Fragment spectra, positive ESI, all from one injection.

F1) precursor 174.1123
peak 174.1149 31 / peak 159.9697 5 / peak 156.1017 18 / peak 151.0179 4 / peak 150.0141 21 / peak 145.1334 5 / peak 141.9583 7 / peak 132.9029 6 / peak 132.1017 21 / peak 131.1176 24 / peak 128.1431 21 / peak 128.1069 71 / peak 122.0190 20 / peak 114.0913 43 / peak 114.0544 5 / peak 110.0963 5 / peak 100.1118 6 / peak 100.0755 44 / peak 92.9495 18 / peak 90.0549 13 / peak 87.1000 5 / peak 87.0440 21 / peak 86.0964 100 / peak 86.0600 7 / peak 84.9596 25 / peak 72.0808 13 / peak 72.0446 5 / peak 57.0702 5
C8H16NO3+; most likely C8H15NO3 as [M+H]+. No structure assigned. It comes off at 7.1 min.
Peak assignments: 57.0702 C4H9+ | 72.0446 C3H6NO+ | 72.0808 C4H10N+ | 86.0600 C4H8NO+ loss of C4H8O2 | 86.0964 C5H12N+ loss of C3H4O3 | 87.0440 C4H7O2+ loss of C4H9NO | 90.0549 C3H8NO2+ loss of C5H8O | 100.0755 C5H10NO+ loss of C3H6O2 | 100.1118 C6H14N+ loss of C2H2O3 | 110.0963 C7H12N+ loss of CH2O2 + H2O | 114.0544 C5H8NO2+ loss of C3H8O | 114.0913 C6H12NO+ loss of C2H4O2 | 128.1069 C7H14NO+ loss of CH2O2 | 132.1017 C6H14NO2+ loss of C2H2O | 156.1017 C8H14NO2+ loss of H2O
Possible structures for C8H15NO3 [M+H]+ (probability): N-acetyl-l-leucine, CC(=O)NC(CC(C)C)C(=O)O (21%) | N-Acetyl-allo-isoleucine, CCC(C)C(NC(C)=O)C(=O)O (4%) | other (75%)

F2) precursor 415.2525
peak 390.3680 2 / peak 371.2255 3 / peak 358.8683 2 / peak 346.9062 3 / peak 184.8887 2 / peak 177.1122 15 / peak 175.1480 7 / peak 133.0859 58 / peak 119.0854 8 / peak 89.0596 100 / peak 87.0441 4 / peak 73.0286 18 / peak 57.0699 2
Formula C18H38O10, ion [M+H]+. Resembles Nonaethylene glycol (OCCOCCOCCOCCOCCOCCOCCOCCOCCO) but not peak for peak; possibly an isomer. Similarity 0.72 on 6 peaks. It comes off at 8.3 min.
Peak assignments: 87.0441 C4H7O2+ | 89.0596 C4H9O2+ | 133.0859 C6H13O3+ | 177.1122 C8H17O4+

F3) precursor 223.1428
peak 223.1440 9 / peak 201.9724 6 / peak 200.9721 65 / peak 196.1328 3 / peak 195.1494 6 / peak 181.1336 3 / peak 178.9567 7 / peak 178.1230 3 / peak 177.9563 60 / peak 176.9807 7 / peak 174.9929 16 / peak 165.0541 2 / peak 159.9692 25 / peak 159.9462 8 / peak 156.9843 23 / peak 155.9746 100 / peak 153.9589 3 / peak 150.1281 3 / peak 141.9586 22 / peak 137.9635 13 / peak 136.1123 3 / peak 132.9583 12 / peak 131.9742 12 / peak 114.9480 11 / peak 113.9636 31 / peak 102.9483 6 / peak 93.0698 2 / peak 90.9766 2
No annotation. It comes off at 7.2 min.

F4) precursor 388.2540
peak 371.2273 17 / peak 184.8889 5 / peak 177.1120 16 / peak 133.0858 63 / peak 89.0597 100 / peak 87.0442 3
Best structure, with high confidence: Octaethylene glycol, OCCOCCOCCOCCOCCOCCOCCOCCO (C16H34O9, [M+NH4]+). It comes off at 7.2 min.
Peak assignments: 89.0597 C4H9O2+ (piece *CCOCCO) | 133.0858 C6H13O3+ (piece *CCOCCOCCO) | 177.1120 C8H17O4+ (piece *CCOCCOCCOCCO) | 371.2273 C16H35O9+ loss of NH3
Possible structures for C16H34O9 [M+NH4]+ (probability): Octaethylene glycol, OCCOCCOCCOCCOCCOCCOCCOCCO (90%) | other (10%)

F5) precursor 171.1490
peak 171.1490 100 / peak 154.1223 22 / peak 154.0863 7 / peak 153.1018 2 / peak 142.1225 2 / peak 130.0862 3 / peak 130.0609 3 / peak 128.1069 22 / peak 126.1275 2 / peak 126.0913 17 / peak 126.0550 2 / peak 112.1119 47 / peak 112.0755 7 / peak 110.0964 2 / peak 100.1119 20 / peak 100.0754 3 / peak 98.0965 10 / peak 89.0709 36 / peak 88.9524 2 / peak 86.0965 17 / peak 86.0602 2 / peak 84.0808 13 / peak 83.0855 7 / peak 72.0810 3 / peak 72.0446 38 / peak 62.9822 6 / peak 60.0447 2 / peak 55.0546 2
C9H19N2O+; most likely C9H18N2O as [M+H]+. No structure assigned. It comes off at 8.5 min.
Peak assignments: 55.0546 C4H7+ | 60.0447 C2H6NO+ | 72.0446 C3H6NO+ loss of C6H13N | 72.0810 C4H10N+ loss of C5H9NO | 83.0855 C6H11+ loss of C3H8N2O | 84.0808 C5H10N+ loss of C4H9NO | 86.0602 C4H8NO+ loss of C5H11N | 86.0965 C5H12N+ loss of C4H7NO | 89.0709 C3H9N2O+ loss of C6H10 | 98.0965 C6H12N+ loss of C3H7NO | 100.0754 C5H10NO+ loss of C4H9N | 100.1119 C6H14N+ loss of C3H5NO | 110.0964 C7H12N+ loss of C2H7NO | 112.0755 C6H10NO+ loss of C3H9N | 112.1119 C7H14N+ loss of C2H5NO | 126.0913 C7H12NO+ loss of C2H7N | 126.1275 C8H16N+ loss of CH3NO | 128.1069 C7H14NO+ loss of C2H5N | 142.1225 C8H16NO+ loss of CH3N | 154.1223 C9H16NO+ loss of NH3 | 171.1490 C9H19N2O+ precursor

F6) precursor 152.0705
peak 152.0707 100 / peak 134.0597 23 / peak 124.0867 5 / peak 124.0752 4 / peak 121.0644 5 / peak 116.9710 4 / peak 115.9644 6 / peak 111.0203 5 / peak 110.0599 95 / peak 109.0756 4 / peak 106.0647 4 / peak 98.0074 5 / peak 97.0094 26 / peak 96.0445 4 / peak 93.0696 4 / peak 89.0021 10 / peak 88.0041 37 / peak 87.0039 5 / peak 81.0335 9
C8H10NO2+; most likely C8H9NO2 as [M+H]+. No structure assigned. It comes off at 8.5 min.
Peak assignments: 81.0335 C5H5O+ loss of C3H5NO | 93.0696 C7H9+ loss of CHNO2 | 106.0647 C7H8N+ loss of CH2O2 | 110.0599 C6H8NO+ loss of C2H2O | 124.0752 C7H10NO+ loss of CO | 134.0597 C8H8NO+ loss of H2O | 152.0707 C8H10NO2+ precursor
Possible structures for C8H9NO2 [M+H]+ (probability): Acetaminophen, CC(=O)Nc1ccc(O)cc1 (37%) | other (63%)

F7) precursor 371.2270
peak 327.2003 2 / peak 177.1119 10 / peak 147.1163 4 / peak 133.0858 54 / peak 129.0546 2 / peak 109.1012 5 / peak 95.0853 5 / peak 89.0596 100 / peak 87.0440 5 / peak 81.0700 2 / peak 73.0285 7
Best structure, with high confidence: Octaethylene glycol, OCCOCCOCCOCCOCCOCCOCCOCCO (C16H34O9, [M+H]+). It comes off at 7.1 min.
Peak assignments: 73.0285 C3H5O2+ | 87.0440 C4H7O2+ | 89.0596 C4H9O2+ (piece *CCOCCO) | 95.0853 C7H11+ | 109.1012 C8H13+ | 133.0858 C6H13O3+ (piece *CCOCCOCCO) | 177.1119 C8H17O4+ (piece *CCOCCOCCOCCO)
Possible structures for C16H34O9 [M+H]+ (probability): Octaethylene glycol, OCCOCCOCCOCCOCCOCCOCCOCCO (90%) | other (10%)

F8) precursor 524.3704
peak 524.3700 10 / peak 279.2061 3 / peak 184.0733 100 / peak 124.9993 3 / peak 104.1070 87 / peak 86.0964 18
Level 3: LPC 18:0 | C26H54NO7P | [M+H]+. Branching and the place of the chain on the backbone are not determined. It comes off at 6.9 min.
Peak assignments: 86.0964 C5H12N+ | 104.1070 C5H14NO+ | 184.0733 C5H15NO4P+ | 524.3700 C26H55NO7P+ precursor

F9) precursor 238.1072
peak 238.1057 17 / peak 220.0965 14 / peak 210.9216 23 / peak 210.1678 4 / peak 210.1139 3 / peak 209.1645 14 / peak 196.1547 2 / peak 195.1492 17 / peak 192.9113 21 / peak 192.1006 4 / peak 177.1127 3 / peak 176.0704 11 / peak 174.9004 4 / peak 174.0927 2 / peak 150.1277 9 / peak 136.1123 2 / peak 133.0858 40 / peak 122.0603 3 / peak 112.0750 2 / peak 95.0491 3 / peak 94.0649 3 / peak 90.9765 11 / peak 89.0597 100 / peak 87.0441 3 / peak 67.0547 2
Ion formula C12H16NO4+; adduct and structure open. It comes off at 6.9 min.
Peak assignments: 89.0597 C4H9O2+ | 133.0858 C6H13O3+ | 150.1277 C10H16N+ loss of C2O4 | 176.0704 C10H10NO2+ loss of C2H6O2 | 220.0965 C12H14NO3+ loss of H2O | 238.1057 C12H16NO4+ precursor

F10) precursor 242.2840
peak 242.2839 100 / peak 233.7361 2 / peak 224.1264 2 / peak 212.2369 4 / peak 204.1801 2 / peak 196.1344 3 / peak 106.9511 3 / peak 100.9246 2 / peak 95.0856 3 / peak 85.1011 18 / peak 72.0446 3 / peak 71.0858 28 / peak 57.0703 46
Ion formula C16H36N+; adduct and structure open. Likely class: Organonitrogen compounds. It comes off at 7.3 min.
Peak assignments: 57.0703 C4H9+ | 71.0858 C5H11+ | 85.1011 C6H13+ | 212.2369 C14H30N+ loss of C2H6 | 242.2839 C16H36N+ precursor

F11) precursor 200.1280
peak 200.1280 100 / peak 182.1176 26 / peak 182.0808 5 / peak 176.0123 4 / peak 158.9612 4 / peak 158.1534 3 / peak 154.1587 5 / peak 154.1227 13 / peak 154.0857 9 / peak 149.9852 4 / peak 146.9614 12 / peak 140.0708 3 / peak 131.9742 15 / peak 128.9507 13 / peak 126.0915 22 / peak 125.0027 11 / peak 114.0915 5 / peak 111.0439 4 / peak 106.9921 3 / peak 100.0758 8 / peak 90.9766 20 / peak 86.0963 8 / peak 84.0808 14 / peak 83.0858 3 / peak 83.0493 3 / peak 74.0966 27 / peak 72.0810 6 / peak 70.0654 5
Ion formula C10H18NO3+; adduct and structure open. It comes off at 7.0 min.
Peak assignments: 70.0654 C4H8N+ | 72.0810 C4H10N+ | 74.0966 C4H12N+ | 83.0493 C5H7O+ | 83.0858 C6H11+ | 84.0808 C5H10N+ | 86.0963 C5H12N+ | 100.0758 C5H10NO+ | 111.0439 C6H7O2+ loss of C4H11NO | 114.0915 C6H12NO+ loss of C4H6O2 | 126.0915 C7H12NO+ loss of C3H6O2 | 140.0708 C7H10NO2+ loss of C3H8O | 154.0857 C8H12NO2+ loss of C2H6O | 154.1227 C9H16NO+ loss of CH2O2 | 182.1176 C10H16NO2+ loss of H2O | 200.1280 C10H18NO3+ precursor

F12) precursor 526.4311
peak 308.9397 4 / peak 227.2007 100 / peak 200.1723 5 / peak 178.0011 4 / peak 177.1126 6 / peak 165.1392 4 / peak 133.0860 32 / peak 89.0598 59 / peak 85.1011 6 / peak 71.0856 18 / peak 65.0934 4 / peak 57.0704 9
C27H60NO8+; most likely C27H56O8 as [M+NH4]+. No structure assigned. It comes off at 7.0 min.
Peak assignments: 57.0704 C4H9+ | 71.0856 C5H11+ | 85.1011 C6H13+ | 227.2007 C14H27O2+
Possible structures for C27H56O8 [M+NH4]+ (probability): CCCCCCCCCCCCCOCCOCCOCCOCCOCCOCCOCCO (45%) | CC(C)CCCCCCCCCCOCCOCCOCCOCCOCCOCCOCCO (8%) | CCCCCCCCCCCOCCOCCOCCOCCOCCOCCOCCOCC (in silico) (4%) | CCCCCCCCCCCCOCC(C)OCCOCCOCCOCCOCCOCCO (3%) | other (40%)

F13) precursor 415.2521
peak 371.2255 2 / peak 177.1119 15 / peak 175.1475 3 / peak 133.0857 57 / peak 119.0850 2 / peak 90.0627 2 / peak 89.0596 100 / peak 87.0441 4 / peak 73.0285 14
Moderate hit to Nonaethylene glycol, OCCOCCOCCOCCOCCOCCOCCOCCOCCO; C18H38O10 as [M+H]+. The formula is firmer than the structure. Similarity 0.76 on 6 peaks. It comes off at 7.8 min.
Peak assignments: 87.0441 C4H7O2+ | 89.0596 C4H9O2+ | 133.0857 C6H13O3+ | 177.1119 C8H17O4+

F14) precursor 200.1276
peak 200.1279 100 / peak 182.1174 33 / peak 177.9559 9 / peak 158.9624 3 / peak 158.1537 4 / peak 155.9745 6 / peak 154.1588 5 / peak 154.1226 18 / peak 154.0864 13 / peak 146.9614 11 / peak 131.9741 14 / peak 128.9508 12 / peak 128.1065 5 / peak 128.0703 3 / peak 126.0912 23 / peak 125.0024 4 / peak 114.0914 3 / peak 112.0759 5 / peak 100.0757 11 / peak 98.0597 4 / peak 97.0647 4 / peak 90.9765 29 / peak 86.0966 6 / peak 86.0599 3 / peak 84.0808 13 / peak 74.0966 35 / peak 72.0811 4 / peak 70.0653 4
Ion formula C10H18NO3+; adduct and structure open. It comes off at 7.5 min.
Peak assignments: 70.0653 C4H8N+ | 72.0811 C4H10N+ | 74.0966 C4H12N+ | 84.0808 C5H10N+ | 86.0599 C4H8NO+ | 86.0966 C5H12N+ | 97.0647 C6H9O+ | 98.0597 C5H8NO+ | 100.0757 C5H10NO+ | 112.0759 C6H10NO+ loss of C4H8O2 | 114.0914 C6H12NO+ loss of C4H6O2 | 126.0912 C7H12NO+ loss of C3H6O2 | 128.0703 C6H10NO2+ loss of C4H8O | 128.1065 C7H14NO+ loss of C3H4O2 | 154.0864 C8H12NO2+ loss of C2H6O | 154.1226 C9H16NO+ loss of CH2O2 | 182.1174 C10H16NO2+ loss of H2O | 200.1279 C10H18NO3+ precursor

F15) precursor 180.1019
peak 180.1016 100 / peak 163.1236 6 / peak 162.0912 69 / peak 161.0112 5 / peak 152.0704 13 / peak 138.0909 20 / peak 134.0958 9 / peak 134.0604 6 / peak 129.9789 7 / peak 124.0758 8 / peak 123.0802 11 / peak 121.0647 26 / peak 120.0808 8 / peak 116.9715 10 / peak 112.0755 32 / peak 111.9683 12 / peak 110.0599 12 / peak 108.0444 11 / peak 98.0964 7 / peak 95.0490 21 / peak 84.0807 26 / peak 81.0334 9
C10H14NO2+; most likely C10H13NO2 as [M+H]+. No structure assigned. It comes off at 8.6 min.
Peak assignments: 81.0334 C5H5O+ loss of C5H9NO | 84.0807 C5H10N+ loss of C5H4O2 | 95.0490 C6H7O+ loss of C4H7NO | 98.0964 C6H12N+ loss of C4H2O2 | 108.0444 C6H6NO+ loss of C4H8O | 110.0599 C6H8NO+ loss of C4H6O | 112.0755 C6H10NO+ loss of C4H4O | 120.0808 C8H10N+ loss of C2H4O2 | 121.0647 C8H9O+ loss of C2H5NO | 123.0802 C8H11O+ loss of C2H3NO | 124.0758 C7H10NO+ loss of C3H4O | 134.0604 C8H8NO+ loss of C2H6O | 134.0958 C9H12N+ loss of CH2O2 | 138.0909 C8H12NO+ loss of C2H2O | 152.0704 C8H10NO2+ loss of C2H4 | 162.0912 C10H12NO+ loss of H2O | 180.1016 C10H14NO2+ precursor

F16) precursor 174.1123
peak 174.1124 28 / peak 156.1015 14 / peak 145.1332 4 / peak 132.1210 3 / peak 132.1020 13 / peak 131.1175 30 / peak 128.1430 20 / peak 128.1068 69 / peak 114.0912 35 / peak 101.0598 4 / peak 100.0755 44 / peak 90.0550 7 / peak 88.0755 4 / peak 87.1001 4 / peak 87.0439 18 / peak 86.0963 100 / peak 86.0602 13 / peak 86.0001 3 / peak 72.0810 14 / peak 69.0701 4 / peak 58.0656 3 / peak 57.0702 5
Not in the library, but it fragments like 3-hydroxypentanoyl valine (CCC(O)CC(=O)NC(C(=O)O)C(C)C) offset by -44.0262 = -C2H4O. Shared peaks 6, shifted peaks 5. Likely C8H15NO3, observed as [M+H]+. The scaffold is a hypothesis. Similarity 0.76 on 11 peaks. It comes off at 8.2 min.
Peak assignments: 69.0701 C5H9+ | 72.0810 C4H10N+ | 86.0602 C4H8NO+ loss of C4H8O2 | 86.0963 C5H12N+ loss of C3H4O3 | 87.0439 C4H7O2+ loss of C4H9NO | 88.0755 C4H10NO+ loss of C4H6O2 | 100.0755 C5H10NO+ loss of C3H6O2 | 101.0598 C5H9O2+ loss of C3H7NO | 114.0912 C6H12NO+ loss of C2H4O2 | 128.1068 C7H14NO+ loss of CH2O2 | 132.1020 C6H14NO2+ loss of C2H2O | 156.1015 C8H14NO2+ loss of H2O | 174.1124 C8H16NO3+ precursor

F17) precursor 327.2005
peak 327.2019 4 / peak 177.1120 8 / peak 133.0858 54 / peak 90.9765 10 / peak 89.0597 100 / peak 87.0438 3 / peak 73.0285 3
Best structure, with high confidence: heptaethylene glycol, OCCOCCOCCOCCOCCOCCOCCO (C14H30O8, [M+H]+). Likely class: Organooxygen compounds. It comes off at 7.5 min.
Peak assignments: 89.0597 C4H9O2+ (piece *CCOCCO) | 133.0858 C6H13O3+ (piece *CCOCCOCCO) | 177.1120 C8H17O4+ (piece *CCOCCOCCOCCO) | 327.2019 C14H31O8+ precursor
Possible structures for C14H30O8 [M+H]+ (probability): heptaethylene glycol, OCCOCCOCCOCCOCCOCCOCCO (98%) | other (2%)

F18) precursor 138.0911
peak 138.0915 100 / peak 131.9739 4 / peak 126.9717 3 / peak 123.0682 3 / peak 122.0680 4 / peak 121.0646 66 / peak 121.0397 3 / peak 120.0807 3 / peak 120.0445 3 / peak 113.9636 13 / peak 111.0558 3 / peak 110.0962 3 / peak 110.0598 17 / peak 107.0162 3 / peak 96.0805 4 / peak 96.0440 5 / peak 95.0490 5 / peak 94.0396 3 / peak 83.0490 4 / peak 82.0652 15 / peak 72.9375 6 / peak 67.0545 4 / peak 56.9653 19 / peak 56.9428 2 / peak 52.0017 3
Ion formula C8H12NO+; adduct and structure open. It comes off at 8.5 min.
Peak assignments: 67.0545 C5H7+ loss of C3H5NO | 82.0652 C5H8N+ loss of C3H4O | 83.0490 C5H7O+ loss of C3H5N | 95.0490 C6H7O+ loss of C2H5N | 96.0440 C5H6NO+ loss of C3H6 | 96.0805 C6H10N+ loss of C2H2O | 110.0598 C6H8NO+ loss of C2H4 | 110.0962 C7H12N+ loss of CO | 120.0807 C8H10N+ loss of H2O | 121.0646 C8H9O+ loss of NH3 | 138.0915 C8H12NO+ precursor
Possible structures for C8H11NO [M+H]+ (probability): Tyramine, NCCc1ccc(O)cc1 (10%) | 4-(1-Aminoethyl)phenol, CC(N)c1ccc(O)cc1 (8%) | 4-Methoxybenzylamine, COc1ccc(CN)cc1 (3%) | other (79%)

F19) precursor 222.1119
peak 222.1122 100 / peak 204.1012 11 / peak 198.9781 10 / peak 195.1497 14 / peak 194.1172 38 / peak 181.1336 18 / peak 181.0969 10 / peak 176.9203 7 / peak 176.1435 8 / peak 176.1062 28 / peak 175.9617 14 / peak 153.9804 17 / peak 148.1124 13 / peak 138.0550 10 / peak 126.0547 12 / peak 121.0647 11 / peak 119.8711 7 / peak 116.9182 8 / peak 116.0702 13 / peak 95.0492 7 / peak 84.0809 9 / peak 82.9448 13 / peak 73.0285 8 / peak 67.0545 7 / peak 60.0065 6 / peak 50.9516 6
Ion formula C12H16NO3+; adduct and structure open. It comes off at 8.1 min.
Peak assignments: 67.0545 C5H7+ | 73.0285 C3H5O2+ | 84.0809 C5H10N+ | 95.0492 C6H7O+ | 116.0702 C5H10NO2+ | 121.0647 C8H9O+ | 126.0547 C6H8NO2+ loss of C6H8O | 138.0550 C7H8NO2+ loss of C5H8O | 148.1124 C10H14N+ loss of C2H2O3 | 176.1062 C11H14NO+ loss of CH2O2 | 194.1172 C11H16NO2+ loss of CO | 204.1012 C12H14NO2+ loss of H2O | 222.1122 C12H16NO3+ precursor

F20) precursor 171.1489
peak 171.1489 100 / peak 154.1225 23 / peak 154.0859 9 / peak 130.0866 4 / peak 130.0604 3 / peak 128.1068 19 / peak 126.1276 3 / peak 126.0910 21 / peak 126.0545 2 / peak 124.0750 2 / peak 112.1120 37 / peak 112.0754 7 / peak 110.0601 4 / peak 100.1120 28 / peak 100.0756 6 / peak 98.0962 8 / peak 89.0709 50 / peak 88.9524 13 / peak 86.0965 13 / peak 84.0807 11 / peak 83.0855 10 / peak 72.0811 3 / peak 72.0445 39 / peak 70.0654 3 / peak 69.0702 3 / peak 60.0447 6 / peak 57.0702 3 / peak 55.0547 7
C9H19N2O+; most likely C9H18N2O as [M+H]+. No structure assigned. It comes off at 8.0 min.
Peak assignments: 55.0547 C4H7+ | 57.0702 C4H9+ | 60.0447 C2H6NO+ | 69.0702 C5H9+ | 70.0654 C4H8N+ | 72.0445 C3H6NO+ loss of C6H13N | 72.0811 C4H10N+ loss of C5H9NO | 83.0855 C6H11+ loss of C3H8N2O | 84.0807 C5H10N+ loss of C4H9NO | 86.0965 C5H12N+ loss of C4H7NO | 89.0709 C3H9N2O+ loss of C6H10 | 98.0962 C6H12N+ loss of C3H7NO | 100.0756 C5H10NO+ loss of C4H9N | 100.1120 C6H14N+ loss of C3H5NO | 112.0754 C6H10NO+ loss of C3H9N | 112.1120 C7H14N+ loss of C2H5NO | 126.0910 C7H12NO+ loss of C2H7N | 126.1276 C8H16N+ loss of CH3NO | 128.1068 C7H14NO+ loss of C2H5N | 154.1225 C9H16NO+ loss of NH3 | 171.1489 C9H19N2O+ precursor

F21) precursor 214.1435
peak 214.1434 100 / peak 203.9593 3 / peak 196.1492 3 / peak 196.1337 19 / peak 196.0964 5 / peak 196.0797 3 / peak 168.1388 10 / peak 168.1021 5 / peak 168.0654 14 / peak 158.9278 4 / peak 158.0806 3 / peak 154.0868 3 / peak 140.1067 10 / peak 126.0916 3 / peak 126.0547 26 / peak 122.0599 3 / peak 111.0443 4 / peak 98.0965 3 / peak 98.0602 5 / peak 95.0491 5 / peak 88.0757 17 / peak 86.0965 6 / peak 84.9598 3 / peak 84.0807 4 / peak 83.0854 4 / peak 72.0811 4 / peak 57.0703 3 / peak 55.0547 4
Ion formula C11H20NO3+; adduct and structure open. It comes off at 7.2 min.
Peak assignments: 55.0547 C4H7+ | 57.0703 C4H9+ | 72.0811 C4H10N+ | 83.0854 C6H11+ | 84.0807 C5H10N+ | 86.0965 C5H12N+ | 88.0757 C4H10NO+ | 95.0491 C6H7O+ | 98.0602 C5H8NO+ | 98.0965 C6H12N+ | 111.0443 C6H7O2+ | 126.0547 C6H8NO2+ loss of C5H12O | 126.0916 C7H12NO+ loss of C4H8O2 | 140.1067 C8H14NO+ loss of C3H6O2 | 154.0868 C8H12NO2+ loss of C3H8O | 158.0806 C7H12NO3+ loss of C4H8 | 168.1021 C9H14NO2+ loss of C2H6O | 168.1388 C10H18NO+ loss of CH2O2 | 196.1337 C11H18NO2+ loss of H2O | 214.1434 C11H20NO3+ precursor

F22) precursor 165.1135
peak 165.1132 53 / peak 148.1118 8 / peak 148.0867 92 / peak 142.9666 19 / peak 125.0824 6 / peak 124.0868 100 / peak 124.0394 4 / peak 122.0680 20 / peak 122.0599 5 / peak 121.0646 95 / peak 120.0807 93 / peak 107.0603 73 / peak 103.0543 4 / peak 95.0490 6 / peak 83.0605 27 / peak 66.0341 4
Ion formula C8H13N4+; adduct and structure open. It comes off at 8.6 min.
Peak assignments: 66.0341 C4H4N+ loss of C4H9N3 | 83.0605 C4H7N2+ loss of C4H6N2 | 107.0603 C6H7N2+ loss of C2H6N2 | 124.0868 C6H10N3+ loss of C2H3N | 125.0824 C5H9N4+ loss of C3H4 | 148.0867 C8H10N3+ loss of NH3 | 165.1132 C8H13N4+ precursor

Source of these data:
MS platform: Q Exactive
Study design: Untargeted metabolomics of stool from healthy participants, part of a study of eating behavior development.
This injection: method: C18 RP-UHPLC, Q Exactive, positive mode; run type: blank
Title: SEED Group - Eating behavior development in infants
Keywords: Metabolomics
